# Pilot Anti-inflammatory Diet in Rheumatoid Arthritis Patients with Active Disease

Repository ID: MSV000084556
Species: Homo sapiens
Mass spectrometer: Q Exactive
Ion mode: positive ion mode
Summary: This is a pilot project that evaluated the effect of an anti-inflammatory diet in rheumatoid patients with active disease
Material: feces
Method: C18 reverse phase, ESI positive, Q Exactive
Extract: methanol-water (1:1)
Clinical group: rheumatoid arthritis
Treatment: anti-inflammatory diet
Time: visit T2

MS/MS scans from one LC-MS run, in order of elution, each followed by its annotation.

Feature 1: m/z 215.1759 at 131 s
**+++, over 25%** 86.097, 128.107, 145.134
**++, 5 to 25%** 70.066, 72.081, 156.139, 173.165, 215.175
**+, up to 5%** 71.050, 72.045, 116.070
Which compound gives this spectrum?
Level 3: related to the [M+H]+ ion of a known compound, CCC(=O)NCCCCCNC(C)=O, with +CH2 (+14.0157 Da). Formula C11H22N2O2, [M+H]+. Likely change: one more CH2 (methylated form or homolog). The link is tentative.
Peak formulas, by exact mass: 70.066: C4H8N+; 71.050: C4H7O+; 72.045: C3H6NO+; 72.081: C4H10N+; 86.097: C5H12N+; 116.070: C5H10NO2+ (C6H13N lost); 128.107: C7H14NO+ (C4H9NO lost); 145.134: C7H17N2O+ (C4H6O lost); 156.139: C9H18NO+ (C2H5NO lost); 173.165: C9H21N2O+ (C2H2O lost); 215.175: precursor

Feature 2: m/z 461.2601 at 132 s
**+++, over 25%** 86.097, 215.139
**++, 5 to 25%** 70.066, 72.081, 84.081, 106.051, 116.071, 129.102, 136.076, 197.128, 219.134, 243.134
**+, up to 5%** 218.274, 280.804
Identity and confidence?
Likely formula C20H36N4O8 ([M+H]+, ion C20H37N4O8+). Confidence 0.97.
Peak formulas, by exact mass: 70.066: C4H8N+; 72.081: C4H10N+; 84.081: C5H10N+; 86.097: C5H12N+; 106.051: C3H8NO3+; 116.071: C5H10NO2+; 129.102: C6H13N2O+; 136.076: C8H10NO+; 197.128: C10H17N2O2+; 215.139: C10H19N2O3+; 219.134: C9H19N2O4+; 243.134: C11H19N2O4+

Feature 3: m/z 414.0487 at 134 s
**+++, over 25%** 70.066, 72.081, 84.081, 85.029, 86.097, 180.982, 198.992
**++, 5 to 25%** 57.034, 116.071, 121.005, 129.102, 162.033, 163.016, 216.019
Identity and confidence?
Ion formula C12H23Cl3NO8+; adduct and structure open. Confidence 0.97.
Peak formulas, by exact mass: 57.034: C3H5O+; 85.029: C4H5O2+; 121.005: C4H6ClO2+; 162.033: C6H9ClNO2+; 163.016: C6H8ClO3+; 180.982: C6H7Cl2O2+; 198.992: C6H9Cl2O3+; 216.019: C6H12Cl2NO3+

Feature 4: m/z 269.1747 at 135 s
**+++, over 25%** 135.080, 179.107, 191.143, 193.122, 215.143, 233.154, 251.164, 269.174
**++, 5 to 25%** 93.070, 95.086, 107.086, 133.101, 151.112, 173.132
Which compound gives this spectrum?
Likely formula C15H24O4 ([M+H]+, ion C15H25O4+). Confidence 0.89.
Candidates for C15H24O4 [M+H]+, with the chance of each: Deoxydihydro-artemisinin, CC1CCC2C(C)C(O)OC3OC4(C)CCC1C32O4: 0.10; CC1CCC2C(C)COC3OC4(C)CCC1C32OO4: 0.03; not listed: 0.87
Peak formulas, by exact mass: 93.070: C7H9+; 95.086: C7H11+; 107.086: C8H11+; 133.101: C10H13+; 135.080: C9H11O+; 151.112: C10H15O+; 173.132: C13H17+ (C2H8O4 lost); 179.107: C11H15O2+ (C4H10O2 lost); 191.143: C13H19O+ (C2H6O3 lost); 193.122: C12H17O2+ (C3H8O2 lost); 215.143: C15H19O+ (3 H2O lost); 233.154: C15H21O2+ (2 H2O lost); 251.164: C15H23O3+ (H2O lost); 269.174: precursor

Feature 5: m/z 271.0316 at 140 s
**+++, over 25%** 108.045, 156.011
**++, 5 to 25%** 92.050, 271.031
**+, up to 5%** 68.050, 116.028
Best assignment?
C9H10N4O2S2, seen as [M+H]+. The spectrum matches sulfamethizole, Cc1nnc(NS(=O)(=O)c2ccc(N)cc2)s1 (MSI level 2).
Peak formulas, by exact mass: 92.050: C6H6N+; 108.045: C6H6NO+; 116.028: C3H6N3S+; 156.011: C6H6NO2S+; 271.031: precursor

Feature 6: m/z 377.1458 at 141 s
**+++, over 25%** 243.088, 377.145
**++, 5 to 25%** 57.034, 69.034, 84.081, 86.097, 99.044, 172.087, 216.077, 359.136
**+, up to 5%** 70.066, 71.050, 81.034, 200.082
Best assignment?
Riboflavin, C17H20N4O6, [M+H]+, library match (level 2). SMILES Cc1cc2nc3c(=O)[nH]c(=O)nc-3n(CC(O)C(O)C(O)CO)c2cc1C No standard was run, so an isomer is possible.
Peak formulas, by exact mass: 57.034: C3H5O+; 69.034: C4H5O+; 71.050: C4H7O+; 81.034: C5H5O+; 99.044: C5H7O2+; 172.087: C10H10N3+; 200.082: C11H10N3O+; 216.077: C11H10N3O2+; 359.136: C17H19N4O5+ (H2O lost); 377.145: precursor

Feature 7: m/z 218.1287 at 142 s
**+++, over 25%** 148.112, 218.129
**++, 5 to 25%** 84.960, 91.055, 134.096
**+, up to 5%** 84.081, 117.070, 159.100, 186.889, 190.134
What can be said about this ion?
Likely formula C12H15N3O ([M+H]+, ion C12H16N3O+). Confidence 0.98.
Peak formulas, by exact mass: 84.081: C5H10N+; 91.055: C7H7+; 117.070: C9H9+; 134.096: C9H12N+ (C3H4N2O lost); 148.112: C10H14N+ (C2H2N2O lost); 190.134: C11H16N3+ (CO lost); 218.129: precursor

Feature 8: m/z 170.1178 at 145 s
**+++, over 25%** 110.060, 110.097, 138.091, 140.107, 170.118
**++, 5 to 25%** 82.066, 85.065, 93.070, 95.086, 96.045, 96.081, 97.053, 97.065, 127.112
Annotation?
Ion formula C9H16NO2+; adduct and structure open. Confidence 1.00.
Peak formulas, by exact mass: 82.066: C5H8N+ (C4H8O2 lost); 85.065: C5H9O+ (C4H7NO lost); 93.070: C7H9+ (C2H7NO2 lost); 95.086: C7H11+ (C2H5NO2 lost); 96.045: C5H6NO+ (C4H10O lost); 96.081: C6H10N+ (C3H6O2 lost); 97.065: C6H9O+ (C3H7NO lost); 110.060: C6H8NO+ (C3H8O lost); 110.097: C7H12N+ (C2H4O2 lost); 127.112: C8H15O+ (HNCO lost); 138.091: C8H12NO+ (CH4O lost); 140.107: C8H14NO+ (CH2O lost); 170.118: precursor

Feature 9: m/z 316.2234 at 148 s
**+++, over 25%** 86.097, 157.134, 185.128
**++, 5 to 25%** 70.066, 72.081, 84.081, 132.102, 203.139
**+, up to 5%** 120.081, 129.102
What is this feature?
Likely formula C15H29N3O4 ([M+H]+, ion C15H30N3O4+). Confidence 0.98.
Candidates for C15H29N3O4 [M+H]+, with the chance of each: Ala-Ile-Ile, CCC(C)C(NC(=O)C(NC(=O)C(C)N)C(C)CC)C(=O)O: 0.08; Ala-Ile-Leu, CCC(C)C(NC(=O)C(C)N)C(=O)NC(CC(C)C)C(=O)O: 0.06; Ala-Leu-Ile, CCC(C)C(NC(=O)C(CC(C)C)NC(=O)C(C)N)C(=O)O: 0.05; Ala-Leu-Leu, CC(C)CC(NC(=O)C(CC(C)C)NC(=O)C(C)N)C(=O)O: 0.03; not listed: 0.78
Peak formulas, by exact mass: 70.066: C4H8N+; 72.081: C4H10N+; 84.081: C5H10N+; 86.097: C5H12N+; 120.081: C8H10N+; 132.102: C6H14NO2+; 157.134: C8H17N2O+; 185.128: C9H17N2O2+; 203.139: C9H19N2O3+

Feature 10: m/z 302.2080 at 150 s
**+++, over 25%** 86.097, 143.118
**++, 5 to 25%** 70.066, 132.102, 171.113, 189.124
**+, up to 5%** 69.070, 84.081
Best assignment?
Likely formula C14H27N3O4 ([M+H]+, ion C14H28N3O4+). Confidence 0.98.
Candidates for C14H27N3O4 [M+H]+, with the chance of each: Gly-Ile-Ile, CCC(C)C(NC(=O)C(NC(=O)CN)C(C)CC)C(=O)O: 0.17; Gly-Leu-Ile, CCC(C)C(NC(=O)C(CC(C)C)NC(=O)CN)C(=O)O: 0.05; Gly-Ile-Leu, CCC(C)C(NC(=O)CN)C(=O)NC(CC(C)C)C(=O)O: 0.04; not listed: 0.74
Peak formulas, by exact mass: 69.070: C5H9+; 70.066: C4H8N+; 84.081: C5H10N+; 86.097: C5H12N+; 132.102: C6H14NO2+; 143.118: C7H15N2O+; 171.113: C8H15N2O2+; 189.124: C8H17N2O3+

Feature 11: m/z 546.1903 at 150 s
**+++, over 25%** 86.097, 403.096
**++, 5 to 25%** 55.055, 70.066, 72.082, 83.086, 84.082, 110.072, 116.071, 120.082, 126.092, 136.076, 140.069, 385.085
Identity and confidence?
Formula only (level 4): C24H25F2N7O6, [M+H]+.
Peak formulas, by exact mass: 55.055: C4H7+; 70.066: C4H8N+; 72.082: C4H10N+; 83.086: C6H11+; 84.082: C5H10N+; 86.097: C5H12N+; 116.071: C5H10NO2+; 126.092: C7H12NO+; 136.076: C8H10NO+; 403.096: C17H13F2N6O4+

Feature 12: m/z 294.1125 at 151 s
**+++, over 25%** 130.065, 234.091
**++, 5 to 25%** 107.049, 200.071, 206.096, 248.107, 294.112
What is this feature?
Ion formula C18H16NO3+; adduct and structure open. Confidence 0.99.
Peak formulas, by exact mass: 107.049: C7H7O+; 130.065: C9H8N+; 200.071: C12H10NO2+ (C6H6O lost); 206.096: C15H12N+ (C3H4O3 lost); 234.091: C16H12NO+ (C2H4O2 lost); 248.107: C17H14NO+ (CH2O2 lost); 294.112: precursor

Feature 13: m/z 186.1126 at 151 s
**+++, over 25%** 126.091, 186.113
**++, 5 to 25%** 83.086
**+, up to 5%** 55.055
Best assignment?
Ion formula C9H16NO3+; adduct and structure open. Confidence 0.99.
Peak formulas, by exact mass: 83.086: C6H11+; 126.091: C7H12NO+ (C2H4O2 lost); 186.113: precursor

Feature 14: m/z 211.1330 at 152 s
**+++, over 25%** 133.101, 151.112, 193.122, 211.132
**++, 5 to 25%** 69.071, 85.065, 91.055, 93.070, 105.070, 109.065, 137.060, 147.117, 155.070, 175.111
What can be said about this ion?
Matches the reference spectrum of Jasmonic acid. Formula C12H18O3, ion [M+H]+, structure CCC=CCC1C(=O)CCC1CC(=O)O.
Peak formulas, by exact mass: 69.071: C5H9+; 85.065: C5H9O+; 91.055: C7H7+; 93.070: C7H9+; 105.070: C8H9+; 109.065: C7H9O+; 133.101: C10H13+ (C2H6O3 lost); 137.060: C8H9O2+ (C4H10O lost); 147.117: C11H15+ (CH2O2 + H2O lost); 151.112: C10H15O+ (C2H4O2 lost); 155.070: C8H11O3+ (C4H8 lost); 175.111: C12H15O+ (2 H2O lost); 193.122: C12H17O2+ (H2O lost); 211.132: precursor

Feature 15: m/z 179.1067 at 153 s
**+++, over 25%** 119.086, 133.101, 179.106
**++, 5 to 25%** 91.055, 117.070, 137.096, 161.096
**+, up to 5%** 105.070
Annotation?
Ion formula C11H15O2+; adduct and structure open. Confidence 1.00.
Peak formulas, by exact mass: 91.055: C7H7+ (C4H8O2 lost); 105.070: C8H9+ (C3H6O2 lost); 117.070: C9H9+ (C2H6O2 lost); 119.086: C9H11+ (C2H4O2 lost); 133.101: C10H13+ (CH2O2 lost); 137.096: C9H13O+ (C2H2O lost); 161.096: C11H13O+ (H2O lost); 179.106: precursor

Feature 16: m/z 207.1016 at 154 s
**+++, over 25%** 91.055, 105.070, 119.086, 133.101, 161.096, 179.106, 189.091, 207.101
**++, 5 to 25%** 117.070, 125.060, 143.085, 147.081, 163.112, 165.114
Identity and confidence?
Ion formula C12H15O3+; adduct and structure open. Confidence 1.00.
Peak formulas, by exact mass: 91.055: C7H7+; 105.070: C8H9+; 117.070: C9H9+ (C3H6O3 lost); 119.086: C9H11+ (C3H4O3 lost); 125.060: C7H9O2+ (C5H6O lost); 133.101: C10H13+ (C2H2O3 lost); 143.085: C11H11+ (CH2O2 + H2O lost); 147.081: C10H11O+ (C2H4O2 lost); 161.096: C11H13O+ (CH2O2 lost); 163.112: C11H15O+ (CO2 lost); 179.106: C11H15O2+ (CO lost); 189.091: C12H13O2+ (H2O lost); 207.101: precursor

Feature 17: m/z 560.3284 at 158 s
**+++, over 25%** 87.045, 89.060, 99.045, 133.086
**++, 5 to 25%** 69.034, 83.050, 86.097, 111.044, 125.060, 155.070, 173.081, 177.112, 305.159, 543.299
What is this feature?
Likely formula C24H46O13 ([M+NH4]+, ion C24H50NO13+). Confidence 0.98.
Peak formulas, by exact mass: 69.034: C4H5O+; 83.050: C5H7O+; 87.045: C4H7O2+; 89.060: C4H9O2+; 99.045: C5H7O2+; 111.044: C6H7O2+; 125.060: C7H9O2+; 133.086: C6H13O3+; 155.070: C8H11O3+; 173.081: C8H13O4+; 177.112: C8H17O4+; 305.159: C14H25O7+

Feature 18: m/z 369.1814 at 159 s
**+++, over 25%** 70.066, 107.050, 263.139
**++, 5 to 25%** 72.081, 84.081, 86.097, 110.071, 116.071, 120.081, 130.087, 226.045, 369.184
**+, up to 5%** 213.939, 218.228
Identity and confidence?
Likely formula C21H24N2O4 ([M+H]+, ion C21H25N2O4+). Confidence 0.95.
Candidates for C21H24N2O4 [M+H]+, with the chance of each: O=C(O)C(Cc1ccccc1)NC(=O)C1CCCN1Cc1ccccc1O (in silico): 0.20; not listed: 0.80
Peak formulas, by exact mass: 70.066: C4H8N+; 72.081: C4H10N+; 84.081: C5H10N+; 86.097: C5H12N+; 107.050: C7H7O+; 116.071: C5H10NO2+; 120.081: C8H10N+; 130.087: C6H12NO2+; 263.139: C14H19N2O3+; 369.184: precursor

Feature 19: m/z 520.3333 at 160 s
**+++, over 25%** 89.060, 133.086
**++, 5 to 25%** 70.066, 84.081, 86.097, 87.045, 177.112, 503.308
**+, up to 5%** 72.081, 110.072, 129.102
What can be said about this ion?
Ion formula C22H50NO12+; adduct and structure open. Confidence 0.98.
Peak formulas, by exact mass: 87.045: C4H7O2+; 89.060: C4H9O2+; 133.086: C6H13O3+; 177.112: C8H17O4+; 503.308: C22H47O12+ (NH3 lost)

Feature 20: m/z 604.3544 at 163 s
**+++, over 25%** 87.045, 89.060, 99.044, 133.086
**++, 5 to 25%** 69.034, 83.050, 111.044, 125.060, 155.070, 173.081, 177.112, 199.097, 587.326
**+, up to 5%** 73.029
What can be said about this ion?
Likely formula C26H50O14 ([M+NH4]+, ion C26H54NO14+). Confidence 0.96.
Peak formulas, by exact mass: 69.034: C4H5O+; 73.029: C3H5O2+; 83.050: C5H7O+; 87.045: C4H7O2+; 89.060: C4H9O2+; 99.044: C5H7O2+; 111.044: C6H7O2+; 125.060: C7H9O2+; 133.086: C6H13O3+; 155.070: C8H11O3+; 173.081: C8H13O4+; 177.112: C8H17O4+; 199.097: C10H15O4+; 587.326: C26H51O14+ (NH3 lost)

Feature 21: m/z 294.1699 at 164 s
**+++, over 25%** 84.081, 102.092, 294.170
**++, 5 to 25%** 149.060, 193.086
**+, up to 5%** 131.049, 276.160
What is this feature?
Ion formula C16H24NO4+; adduct and structure open. Confidence 1.00.
Peak formulas, by exact mass: 84.081: C5H10N+; 102.092: C5H12NO+; 131.049: C9H7O+; 149.060: C9H9O2+; 193.086: C11H13O3+; 294.170: precursor

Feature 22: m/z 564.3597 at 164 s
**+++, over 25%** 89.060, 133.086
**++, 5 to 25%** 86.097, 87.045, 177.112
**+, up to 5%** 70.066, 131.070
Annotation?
Ion formula C24H54NO13+; adduct and structure open. Confidence 1.00.
Peak formulas, by exact mass: 87.045: C4H7O2+; 89.060: C4H9O2+; 133.086: C6H13O3+; 177.112: C8H17O4+

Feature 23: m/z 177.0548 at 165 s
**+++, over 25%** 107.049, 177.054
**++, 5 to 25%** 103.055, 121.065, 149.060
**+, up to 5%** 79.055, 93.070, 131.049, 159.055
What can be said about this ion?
Ion formula C10H9O3+; adduct and structure open. Possibly formed in the source. Confidence 1.00.
Peak formulas, by exact mass: 79.055: C6H7+ (C4H2O3 lost); 93.070: C7H9+ (C3O3 lost); 103.055: C8H7+ (C2H2O3 lost); 107.049: C7H7O+ (C3H2O2 lost); 121.065: C8H9O+ (C2O2 lost); 131.049: C9H7O+ (CH2O2 lost); 149.060: C9H9O2+ (CO lost); 177.054: precursor

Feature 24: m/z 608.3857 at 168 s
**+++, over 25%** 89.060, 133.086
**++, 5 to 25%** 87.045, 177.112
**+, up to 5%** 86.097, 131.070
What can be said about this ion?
Level 3: C26H54O14 | [M+NH4]+ | HO-PEG13-OH or isomer | OCCOCCOCCOCCOCCOCCOCCOCCOCCOCCOCCOCCOCCO.
Peak formulas, by exact mass: 87.045: C4H7O2+; 89.060: C4H9O2+; 133.086: C6H13O3+; 177.112: C8H17O4+

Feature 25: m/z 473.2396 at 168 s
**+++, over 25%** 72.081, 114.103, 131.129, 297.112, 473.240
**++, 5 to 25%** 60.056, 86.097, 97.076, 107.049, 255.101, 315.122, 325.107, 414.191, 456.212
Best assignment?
Likely formula C24H32N4O6 ([M+H]+, ion C24H33N4O6+). Confidence 0.94.
Peak formulas, by exact mass: 72.081: C4H10N+; 86.097: C5H12N+; 97.076: C5H9N2+; 107.049: C7H7O+; 114.103: C5H12N3+; 131.129: C5H15N4+; 255.101: C16H15O3+; 297.112: C18H17O4+; 315.122: C18H19O5+; 414.191: C23H28NO6+ (CH5N3 lost); 456.212: C24H30N3O6+ (NH3 lost); 473.240: precursor

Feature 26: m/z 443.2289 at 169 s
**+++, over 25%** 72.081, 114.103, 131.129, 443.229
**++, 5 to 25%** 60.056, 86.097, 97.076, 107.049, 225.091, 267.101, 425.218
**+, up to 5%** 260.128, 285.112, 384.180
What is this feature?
Likely formula C23H30N4O5 ([M+H]+, ion C23H31N4O5+). Confidence 0.99.
Peak formulas, by exact mass: 72.081: C4H10N+; 86.097: C5H12N+; 97.076: C5H9N2+; 107.049: C7H7O+; 114.103: C5H12N3+; 131.129: C5H15N4+; 225.091: C15H13O2+; 260.128: C15H18NO3+; 267.101: C17H15O3+; 285.112: C17H17O4+; 384.180: C22H26NO5+ (CH5N3 lost); 425.218: C23H29N4O4+ (H2O lost); 443.229: precursor

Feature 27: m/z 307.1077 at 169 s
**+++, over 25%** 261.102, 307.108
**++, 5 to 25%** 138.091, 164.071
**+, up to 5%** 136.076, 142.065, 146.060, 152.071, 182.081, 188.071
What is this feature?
Ion formula C18H15N2O3+; adduct and structure open. Confidence 0.99.
Peak formulas, by exact mass: 136.076: C8H10NO+; 142.065: C10H8N+; 146.060: C9H8NO+; 152.071: C8H10NO2+; 164.071: C9H10NO2+; 188.071: C11H10NO2+; 261.102: C17H13N2O+ (CH2O2 lost); 307.108: precursor

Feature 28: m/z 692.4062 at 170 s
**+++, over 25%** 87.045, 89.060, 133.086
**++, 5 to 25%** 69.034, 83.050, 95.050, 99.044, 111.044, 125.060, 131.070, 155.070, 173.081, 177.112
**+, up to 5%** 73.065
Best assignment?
Likely formula C30H58O16 ([M+NH4]+, ion C30H62NO16+). Confidence 0.97.
Peak formulas, by exact mass: 69.034: C4H5O+; 83.050: C5H7O+; 87.045: C4H7O2+; 89.060: C4H9O2+; 95.050: C6H7O+; 99.044: C5H7O2+; 111.044: C6H7O2+; 125.060: C7H9O2+; 131.070: C6H11O3+; 133.086: C6H13O3+; 155.070: C8H11O3+; 173.081: C8H13O4+; 177.112: C8H17O4+

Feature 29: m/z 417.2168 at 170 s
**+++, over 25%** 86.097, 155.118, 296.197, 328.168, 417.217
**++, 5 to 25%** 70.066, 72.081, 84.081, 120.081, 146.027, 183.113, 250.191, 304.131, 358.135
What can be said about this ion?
Ion formula C18H33N4O5S+; adduct and structure open. Confidence 0.99.
Peak formulas, by exact mass: 70.066: C4H8N+; 72.081: C4H10N+; 84.081: C5H10N+; 86.097: C5H12N+; 120.081: C8H10N+; 146.027: C5H8NO2S+; 155.118: C8H15N2O+; 183.113: C9H15N2O2+; 250.191: C14H24N3O+; 296.197: C15H26N3O3+; 417.217: precursor

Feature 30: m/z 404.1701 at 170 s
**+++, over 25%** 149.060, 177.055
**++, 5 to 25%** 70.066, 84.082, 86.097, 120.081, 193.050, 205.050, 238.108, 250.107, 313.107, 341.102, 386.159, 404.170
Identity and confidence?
Ion formula C21H26NO7+; adduct and structure open. Confidence 0.99.
Peak formulas, by exact mass: 70.066: C4H8N+; 84.082: C5H10N+; 86.097: C5H12N+; 120.081: C8H10N+; 149.060: C9H9O2+; 177.055: C10H9O3+; 193.050: C10H9O4+; 205.050: C11H9O4+; 238.108: C12H16NO4+; 250.107: C13H16NO4+; 313.107: C18H17O5+ (C3H9NO2 lost); 341.102: C19H17O6+ (C2H9NO lost); 386.159: C21H24NO6+ (H2O lost); 404.170: precursor

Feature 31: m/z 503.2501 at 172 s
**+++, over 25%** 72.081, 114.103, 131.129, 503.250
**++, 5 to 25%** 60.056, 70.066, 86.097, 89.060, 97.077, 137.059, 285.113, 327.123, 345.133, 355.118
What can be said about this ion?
Likely formula C25H34N4O7 ([M+H]+, ion C25H35N4O7+). Confidence 0.96.
Peak formulas, by exact mass: 70.066: C4H8N+; 72.081: C4H10N+; 86.097: C5H12N+; 97.077: C5H9N2+; 114.103: C5H12N3+; 131.129: C5H15N4+; 137.059: C8H9O2+; 285.113: C17H17O4+; 327.123: C19H19O5+; 345.133: C19H21O6+; 355.118: C20H19O6+; 503.250: precursor

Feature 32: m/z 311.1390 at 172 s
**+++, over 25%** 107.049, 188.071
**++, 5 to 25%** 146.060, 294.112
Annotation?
Level 2: C18H18N2O3 | [M+H]+ | O=C(O)C(Cc1c[nH]c2ccccc12)NCc1ccccc1O.
Peak formulas, by exact mass: 107.049: C7H7O+; 146.060: C9H8NO+; 188.071: C11H10NO2+; 294.112: C18H16NO3+ (NH3 lost)

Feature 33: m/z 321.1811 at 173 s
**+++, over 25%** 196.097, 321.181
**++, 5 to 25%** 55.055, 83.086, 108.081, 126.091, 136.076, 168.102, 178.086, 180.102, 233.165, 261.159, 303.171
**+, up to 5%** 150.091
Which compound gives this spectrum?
Ion formula probably C17H25N2O4+. Confidence 0.81.
Peak formulas, by exact mass: 55.055: C4H7+; 83.086: C6H11+; 108.081: C7H10N+; 126.091: C7H12NO+; 136.076: C8H10NO+; 168.102: C9H14NO2+; 178.086: C10H12NO2+; 180.102: C10H14NO2+; 196.097: C10H14NO3+; 233.165: C14H21N2O+ (C3H4O3 lost); 261.159: C15H21N2O2+ (C2H4O2 lost); 303.171: C17H23N2O3+ (H2O lost); 321.181: precursor
